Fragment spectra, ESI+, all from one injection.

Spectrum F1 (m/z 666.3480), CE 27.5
top [>60%]: [105.034 [C7H5O+]]
mid [5-25%]: [67.055 [C5H7+] 79.055 [C6H7+] 81.034 [C5H5O+] 81.070 [C6H9+] 85.029 [C4H5O2+] 91.055 [C7H7+] 93.070 [C7H9+] 95.049 [C6H7O+] 95.086 [C7H11+] 97.029 [C5H5O2+] 105.070 [C8H9+] 107.086 [C8H11+] 109.029 [C6H5O2+] 119.085 [C9H11+] 123.044 [C7H7O2+] 249.075 [C13H13O5+] 267.086 [C13H15O6+]]
Call: C34H52NO12+; most likely C34H48O12 as [M+NH4]+. No structure assigned.

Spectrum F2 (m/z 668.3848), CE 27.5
top [>60%]: [159.065 [C7H11O4+]]
mid [5-25%]: [57.034 [C3H5O+] 69.034 [C4H5O+] 69.071 [C5H9+] 81.034 [C5H5O+] 81.070 [C6H9+] 85.029 [C4H5O2+] 95.086 [C7H11+] 97.029 [C5H5O2+] 97.065 [C6H9O+] 109.029 [C6H5O2+] 117.055 [C5H9O3+] 127.039 [C6H7O3+] 147.044 [C9H7O2+] 369.262]
low [<5%]: [67.055 [C5H7+] 93.070 [C7H9+] 387.275 [C21H39O6+]]
Call: C31H58NO14+; most likely C31H54O14 as [M+NH4]+. No structure assigned.

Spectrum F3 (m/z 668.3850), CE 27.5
top [>60%]: [159.065 [C7H11O4+]]
mid [5-25%]: [57.034 [C3H5O+] 69.034 [C4H5O+] 69.071 [C5H9+] 81.070 [C6H9+] 85.029 [C4H5O2+] 95.086 [C7H11+] 97.029 [C5H5O2+] 97.065 [C6H9O+] 117.055 [C5H9O3+]]
low [<5%]: [55.055 [C4H7+] 67.055 [C5H7+] 81.034 [C5H5O+] 271.226]
Call: C31H58NO14+; most likely C31H54O14 as [M+NH4]+. No structure assigned.

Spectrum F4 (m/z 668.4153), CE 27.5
top [>60%]: [147.044 [C9H7O2+]]
high [25-60%]: [119.049 [C8H7O+]]
mid [5-25%]: [91.055 [C7H7+] 105.070 [C8H9+] 119.086 [C9H11+] 163.039 [C9H7O3+]]
low [<5%]: [81.070 [C6H9+] 93.070 [C7H9+] 95.086 [C7H11+] 107.086 131.085 133.101 145.101 [C11H13+] 187.148 [C14H19+] 189.163 304.262 423.324 451.318]
Call: C39H58NO8+; most likely C39H54O8 as [M+NH4]+. No structure assigned.

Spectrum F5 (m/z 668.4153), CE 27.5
top [>60%]: [147.044 [C9H7O2+]]
high [25-60%]: [119.049 [C8H7O+]]
mid [5-25%]: [91.055 [C7H7+] 95.086 [C7H11+] 119.086 [C9H11+] 163.039 [C9H7O3+]]
low [<5%]: [81.070 93.070 105.070 [C8H9+] 107.086 [C8H11+] 121.101 133.101 135.044 [C8H7O2+] 145.101 [C11H13+] 159.116 187.148 189.164]
Call: C39H58NO8+; most likely C39H54O8 as [M+NH4]+. No structure assigned.

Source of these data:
Organism listed for the study: Prunus persica
Instrument: Q Exactive
Data set: Reference metabolome of Prunus persica, several tissues, redundant spectra removed
